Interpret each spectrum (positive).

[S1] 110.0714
strong (>30%): 110.0714 [precursor]
medium (5-30%): 70.0653 [C4H8N+ (CN2 lost)] 69.0449 [C3H5N2+ (C2H3N lost)] 68.0497 [C4H6N+ (CH2N2 lost)]
weak (<5%): 96.0682 94.0652 93.0447 [C5H5N2+ (NH3 lost)] 87.0041 84.0808 83.0604 [C4H7N2+ (HCN lost)] 82.0652 81.0447 [C4H5N2+ (CH3N lost)] 71.0730 67.0293 56.0498 [C3H6N+ (C2H2N2 lost)]
Result: Ion formula C5H8N3+; adduct and structure open. Elutes at 681 s.

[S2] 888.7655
strong (>30%): 853.7233 597.4875 575.5032 [C37H67O4+] 573.4888 [C37H65O4+] 261.2215 [C18H29O+] 243.2110 [C18H27+] 135.1171 [C10H15+] 121.1013 [C9H13+] 109.1013 [C8H13+] 107.0857 [C8H11+] 95.0856 [C7H11+] 93.0699 [C7H9+] 83.0856 [C6H11+] 81.0699 [C6H9+] 71.0856 [C5H11+] 67.0544 [C5H7+]
medium (5-30%): 854.7261 615.4926 598.4918 313.2743 [C19H37O3+] 163.1480 [C12H19+] 161.1325 [C12H17+] 149.1327 [C11H17+] 147.1171 [C11H15+] 123.1171 [C9H15+] 85.1013 [C6H13+] 79.0544 [C6H7+] 69.0700 [C5H9+]
Result: Ion formula C55H102NO7+; adduct and structure open. Elutes at 682 s.

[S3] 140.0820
strong (>30%): 140.0819 [precursor] 122.0713 [C6H8N3+ (H2O lost)] 98.0714 [C4H8N3+ (C2H2O lost)]
medium (5-30%): 123.0917 99.0918 99.0554 [C4H7N2O+ (C2H3N lost)] 97.0761 [C5H9N2+ (HNCO lost)] 95.0604 [C5H7N2+ (CH3NO lost)] 82.0651 [C5H8N+ (CH2N2O lost)] 58.0291 [C2H4NO+ (C4H6N2 lost)] 56.0498 [C3H6N+ (C3H4N2O lost)]
weak (<5%): 123.0746 123.0554 123.0314 116.9720 113.0711 112.0872 111.0915 99.0747 98.0962 96.0808 81.0449 72.0809 71.0605 70.0653 59.0606 58.0654 57.0451
Result: Ion C6H10N3O+, likely [M+H]+ of C6H9N3O; structure open. Elutes at 685 s.

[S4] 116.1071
strong (>30%): 116.1071 [precursor]
medium (5-30%): 98.0965 [C6H12N+ (H2O lost)] 72.0809 [C4H10N+ (C2H4O lost)] 70.0653 [C4H8N+ (C2H6O lost)] 57.0702 [C4H9+ (C2H5NO lost)]
weak (<5%): 100.0395 99.1001 99.0918 98.0602 88.0758 [C4H10NO+ (C2H4 lost)] 88.0218 87.0680 86.0964 85.0398 81.0699 [C6H9+ (H2O + NH3 lost)] 75.0553 74.0601 [C3H8NO+ (C3H6 lost)] 73.0761 73.0398 72.0445 [C3H6NO+ (C3H8 lost)] 71.0605 69.0700 [C5H9+ (CH5NO lost)] 60.0447 [C2H6NO+ (C4H8 lost)] 59.0607 59.0369 58.0655 [C3H8N+ (C3H6O lost)] 58.0291 56.0499 [C3H6N+ (C3H8O lost)]
Result: Ion formula C6H14NO+; adduct and structure open. Elutes at 687 s.

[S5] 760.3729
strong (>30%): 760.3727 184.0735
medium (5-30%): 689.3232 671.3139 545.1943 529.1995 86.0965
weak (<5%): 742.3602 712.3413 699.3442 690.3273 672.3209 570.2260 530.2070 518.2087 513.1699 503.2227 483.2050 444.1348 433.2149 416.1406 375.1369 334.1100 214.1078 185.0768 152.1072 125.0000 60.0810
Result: No confident match or formula. Elutes at 682 s.

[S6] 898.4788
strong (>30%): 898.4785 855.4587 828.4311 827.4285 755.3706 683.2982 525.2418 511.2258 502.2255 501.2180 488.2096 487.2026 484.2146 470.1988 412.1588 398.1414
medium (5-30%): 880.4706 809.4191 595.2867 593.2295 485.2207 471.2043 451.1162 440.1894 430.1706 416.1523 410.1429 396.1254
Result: No confident match or formula. Elutes at 688 s.

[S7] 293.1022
strong (>30%): 257.0811 [C15H13O4+ (2 H2O lost)]
medium (5-30%): 275.0916 [C15H15O5+ (H2O lost)] 258.0851 239.0703 [C15H11O3+ (3 H2O lost)] 229.0861 [C14H13O3+ (CH2O2 + H2O lost)] 213.0910 [C14H13O2+ (CH4O4 lost)] 201.0910 [C13H13O2+ (C2H4O4 lost)]
weak (<5%): 293.1020 [precursor] 275.2011 247.0970 243.0653 231.1013 [C14H15O3+ (CH2O3 lost)] 230.0895 225.0545 [C14H9O3+ (CH8O3 lost)] 211.0757 [C14H11O2+ (CH6O4 lost)] 203.1068 [C13H15O2+ (C2H2O4 lost)] 198.0674 197.0600 [C13H9O2+ (C2H8O4 lost)] 191.1071 [C12H15O2+] 169.0647 [C12H9O+] 137.0596 126.0914 109.0648 101.0600 95.0855 81.0700 69.0336 [C4H5O+] 59.0494
Result: [M+H]+, C15H16O6, COc1cc(O)c2c(c1)C1=CC(O)C(O)CC1(C)OC2=O, Altenuene [level 2]. Compound class: Benzopyrans. Elutes at 688 s.

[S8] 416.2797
strong (>30%): 398.2689 [C25H36NO3+ (H2O lost)] 200.0919 [C9H14NO4+] 156.1020 [C8H14NO2+] 58.0655
medium (5-30%): 416.2807 [precursor] 399.2722 380.2582 [C25H34NO2+ (2 H2O lost)] 374.2688 [C23H36NO3+ (C2H2O lost)] 370.2746 [C24H36NO2+ (CH2O2 lost)] 344.2220 [C21H30NO3+ (C4H8O lost)] 326.2113 [C21H28NO2+ (C4H10O2 lost)] 312.1702 302.2108 [C19H28NO2+] 256.1828 225.1639 [C17H21+] 214.1074 [C10H16NO4+] 213.1635 [C16H21+] 199.1464 189.1027 182.1176 [C10H16NO2+] 171.1494 170.1174 [C9H16NO2+] 168.1019 [C9H14NO2+] 163.1486 [C12H19+] 161.1324 [C12H17+] 143.0813 134.0964 119.0856 [C9H11+]
Result: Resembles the [M+H]+ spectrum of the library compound (CCC(C)c1c(O)c(C(=O)C2C3C(C)CC(C)CC3C=CC2C2(C)OC2C)c(O)n1C, m/z 430.2952); the precursor differs by -CH2. Ion C25H38NO4+, neutral C25H37NO4. The link is tentative. Elutes at 683 s.

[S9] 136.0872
strong (>30%): 136.0870 [precursor]
medium (5-30%): 109.0761 [C6H9N2+ (HCN lost)] 96.0683 96.0556 [C4H6N3+ (C3H4 lost)] 95.0605 [C5H7N2+ (C2H3N lost)] 68.0497 [C4H6N+ (C3H4N2 lost)]
weak (<5%): 134.0714 127.0390 119.0604 [C7H7N2+ (NH3 lost)] 110.0716 [C5H8N3+ (C2H2 lost)] 109.0287 108.0810 108.0555 [C5H6N3+ (C2H4 lost)] 108.0445 107.0605 [C6H7N2+ (CH3N lost)] 107.0492 94.0653 [C6H8N+ (CH2N2 lost)] 94.0529 93.0699 93.0448 [C5H5N2+ (C2H5N lost)] 91.0543 83.0603 [C4H7N2+ (C3H3N lost)] 81.0699 [C6H9+ (CHN3 lost)] 81.0449 [C4H5N2+ (C3H5N lost)] 79.0543 [C6H7+ (CH3N3 lost)] 70.0654 [C4H8N+ (C3H2N2 lost)] 69.0449 [C3H5N2+ (C4H5N lost)] 54.0342 [C3H4N+ (C4H6N2 lost)]
Result: Ion formula C7H10N3+; adduct and structure open. Elutes at 684 s.

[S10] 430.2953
strong (>30%): 412.2847 [C26H38NO3+ (H2O lost)] 214.1075 [C10H16NO4+] 170.1177 [C9H16NO2+ (*c1c(O)c(C(C)CC)n(C)c1O)]
medium (5-30%): 430.2952 [precursor] 413.2881 394.2740 [C26H36NO2+ (2 H2O lost)] 388.2846 [C24H38NO3+ (C2H2O lost)] 358.2377 [C22H32NO3+ (*C1C=CC2CC(C)CC(C)C2C1C(=O)c1c(O)c(C(C)CC)n(C)c1O)] 340.2269 [C22H30NO2+ (C4H10O2 lost)] 316.2271 [C20H30NO2+] 225.1639 [C17H21+] 215.1110 213.1639 [C16H21+] 196.1333 [C11H18NO2+] 196.0967 [C10H14NO3+ (*C(=O)c1c(O)c(C(C)CC)n(C)c1O)] 182.1177 [C10H16NO2+] 163.1483 [C12H19+] 161.1326 [C12H17+]
weak (<5%): 384.2895 [C25H38NO2+ (CH2O2 lost)] 355.2142 261.1852 [C17H25O2+ (*C(=O)C1C2C(C)CC(C)CC2C=CC1C1(C)OC1C)] 243.1745 [C17H23O+] 231.1745 [C16H23O+] 224.1647 [C13H22NO2+] 217.1953 [C16H25+] 171.1180 119.0856 [C9H11+] 105.0700 [C8H9+]
Result: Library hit: CCC(C)c1c(O)c(C(=O)C2C3C(C)CC(C)CC3C=CC2C2(C)OC2C)c(O)n1C; C26H39NO4; [M+H]+. No standard was run, so an isomer is possible. Elutes at 687 s.

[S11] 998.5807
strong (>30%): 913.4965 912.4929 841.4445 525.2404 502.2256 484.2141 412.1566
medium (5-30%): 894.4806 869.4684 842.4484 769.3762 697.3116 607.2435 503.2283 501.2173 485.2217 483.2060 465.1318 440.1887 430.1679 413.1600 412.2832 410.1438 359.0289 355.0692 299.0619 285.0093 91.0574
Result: No confident match or formula. Elutes at 687 s.

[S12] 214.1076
strong (>30%): 214.1077 [precursor] 172.0970 [C8H14NO3+ (C2H2O lost)]
medium (5-30%): 173.1004 86.0965 [C5H12N+] 85.0649 [C5H9O+] 57.0702 [C4H9+]
weak (<5%): 196.0966 174.0903 173.0824 154.0864 144.1020 140.0340 132.0559 129.0910 112.0756 111.0804 102.0186 88.0759 81.0701 69.0701 58.0736
Result: Ion formula C10H16NO4+; adduct and structure open. Elutes at 686 s.

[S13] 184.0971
strong (>30%): 184.0966 [precursor] 139.0755 [C8H11O2+ (CH3NO lost)]
medium (5-30%): 167.0704 [C9H11O3+ (NH3 lost)] 166.0861 [C9H12NO2+ (H2O lost)] 165.0910 157.0862 [C8H13O3+ (HCN lost)] 142.1591 142.0866 [C7H12NO2+ (C2H2O lost)] 142.0501 [C6H8NO3+ (C3H6 lost)] 141.9836 125.0599 [C7H9O2+ (C2H5NO lost)] 123.0441 [C7H7O2+ (C2H7NO lost)] 117.9798 114.9564 111.0442 [C6H7O2+ (C3H7NO lost)] 101.0347 97.0650 [C6H9O+ (C3H5NO2 lost)]
weak (<5%): 142.9926 139.9880 138.1027 132.9669 121.0648 [C8H9O+ (CH5NO2 lost)] 116.9720 111.0805 [C7H11O+ (C2H3NO2 lost)] 97.0760 81.0700 [C6H9+] 72.0809 [C4H10N+] 55.0546 [C4H7+]
Result: Ion formula C9H14NO3+; adduct and structure open. Elutes at 687 s.
Possible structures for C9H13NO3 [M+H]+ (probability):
- 3-Aipta, CC(=O)C1=C(O)C(C(C)C)NC1=O 0.10
- other 0.90

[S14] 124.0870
strong (>30%): 124.0871 [precursor]
medium (5-30%): 83.0604 [C4H7N2+ (C2H3N lost)] 82.0526 81.0448 [C4H5N2+ (C2H5N lost)]
weak (<5%): 108.0808 107.0605 [C6H7N2+ (NH3 lost)] 97.0762 [C5H9N2+ (HCN lost)] 97.0400 96.0685 95.0604 [C5H7N2+ (CH3N lost)] 82.0652 [C5H8N+ (CH2N2 lost)] 80.0496 [C5H6N+ (CH4N2 lost)] 70.0653 68.0497 [C4H6N+ (C2H4N2 lost)] 56.0499 [C3H6N+ (C3H4N2 lost)] 54.0342 [C3H4N+ (C3H6N2 lost)]
Result: Ion formula C6H10N3+; adduct and structure open. Elutes at 684 s.

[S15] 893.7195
strong (>30%): 893.7192 [precursor]
medium (5-30%): 637.4780 613.4800 [C37H66NaO5+] 597.4865 575.5062 319.2249 [C18H32NaO3+] 277.2164 [C18H29O2+] 109.1010 [C8H13+] 95.0856 [C7H11+] 93.0699 [C7H9+] 83.0856 [C6H11+] 81.0699 [C6H9+] 69.0701 [C5H9+] 67.0544 [C5H7+]
weak (<5%): 823.4306 638.4852 614.4815 601.5131 577.5151 [C35H70NaO4+] 412.1557 301.2126 135.1171 [C10H15+] 123.1167 [C9H15+] 121.1015 [C9H13+] 107.0855 [C8H11+] 97.1012 [C7H13+] 79.0543 [C6H7+] 71.0856 [C5H11+]
Result: Best ion formula, uncertain: C55H98NaO7+. Elutes at 682 s.

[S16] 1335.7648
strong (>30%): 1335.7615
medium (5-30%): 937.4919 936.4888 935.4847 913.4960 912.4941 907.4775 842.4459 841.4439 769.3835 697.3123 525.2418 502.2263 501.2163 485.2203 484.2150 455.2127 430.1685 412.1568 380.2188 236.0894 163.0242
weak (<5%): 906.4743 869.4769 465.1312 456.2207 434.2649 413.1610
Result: Unknown. Elutes at 683 s.

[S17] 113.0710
strong (>30%): 83.0604 [C4H7N2+ (CH2O lost)]
medium (5-30%): 113.0711 [precursor] 96.0809 95.0605 [C5H7N2+ (H2O lost)] 70.0653 [C4H8N+ (HNCO lost)] 69.0337 [C4H5O+ (CH4N2 lost)] 54.0342 [C3H4N+ (C2H5NO lost)]
weak (<5%): 97.0761 85.0762 84.0637 79.0543 72.0809 72.0445 71.0605 [C3H7N2+ (C2H2O lost)] 68.0497 60.0447 58.0655 56.0498
Result: Ion formula C5H9N2O+; adduct and structure open. Elutes at 684 s.

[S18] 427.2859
strong (>30%): 367.2630 [C25H35O2+ (C2H4O2 lost)] 349.2527 [C25H33O+ (C2H6O3 lost)] 214.1077
medium (5-30%): 427.2828 [precursor] 410.2705 385.2731 [C25H37O3+ (C2H2O lost)] 368.2653 356.2216 350.2567 321.2552 213.1277 [C15H17O+] 201.1640 [C15H21+] 189.1638 [C14H21+] 185.1323 [C14H17+] 182.1176 170.1178 168.1023 163.1479 [C12H19+] 161.1324 [C12H17+] 147.1169 [C11H15+] 145.1014 [C11H13+] 135.1170 [C10H15+] 119.0859 [C9H11+] 109.1015 [C8H13+] 107.0858 [C8H11+] 105.0701 [C8H9+] 95.0858 [C7H11+] 81.0700 [C6H9+]
Result: Ion formula C27H39O4+; adduct and structure open. Elutes at 682 s.

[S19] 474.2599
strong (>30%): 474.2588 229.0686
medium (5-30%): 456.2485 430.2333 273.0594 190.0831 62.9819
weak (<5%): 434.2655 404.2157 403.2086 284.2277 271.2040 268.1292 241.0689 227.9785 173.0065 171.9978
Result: Not annotated. Elutes at 685 s.

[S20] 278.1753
strong (>30%): 278.1752 [precursor]
medium (5-30%): 154.0499 [C7H8NO3+] 140.0343 [C6H6NO3+]
weak (<5%): 208.0969 [C11H14NO3+ (C5H10 lost)] 182.0814 [C9H12NO3+ (C7H12 lost)] 180.0657 [C9H10NO3+ (C7H14 lost)] 168.0659 [C8H10NO3+] 163.1483 [C12H19+] 149.0236 [C8H5O3+] 147.1171 [C11H15+] 137.1326 [C10H17+] 135.1171 [C10H15+] 123.1169 [C9H15+] 121.1014 [C9H13+] 119.0858 109.1013 [C8H13+] 107.0858 [C8H11+] 99.0805 97.1013 [C7H13+] 95.0856 [C7H11+] 93.0701 [C7H9+] 83.0856 [C6H11+] 81.0700 [C6H9+] 71.0855 [C5H11+] 69.0701 [C5H9+] 67.0544 [C5H7+] 59.0494 [C3H7O+] 55.0547
Result: Ion C16H24NO3+, likely [M+H]+ of C16H23NO3; structure open. Elutes at 681 s.
Possible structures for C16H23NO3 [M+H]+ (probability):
- Cordypyridone B, C=CC1(C)CC(C)CC(C)C1c1c(O)ccn(O)c1=O 0.33
- CC1CC(C)C2c3c(ccn(O)c3=O)OC(C)C2(C)C1 0.16
- C=CCC1CC(C)CC(C)C1c1c(O)ccn(O)c1=O 0.12
- Hypocrellutin A, CC1CC(C)C2c3c(ccn(O)c3=O)OC(C)(C1)C2C 0.10
- other 0.29

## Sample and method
Organism or sample type: Alternaria
MS platform: Q Exactive
Material: fungal culture extract
Time: 3 weeks
Method: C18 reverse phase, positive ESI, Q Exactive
Extract: ethyl acetate
Dataset: Chemical and Genetic Fungal Diversity
Keywords: LCMS, ALTERNARIA
Accession: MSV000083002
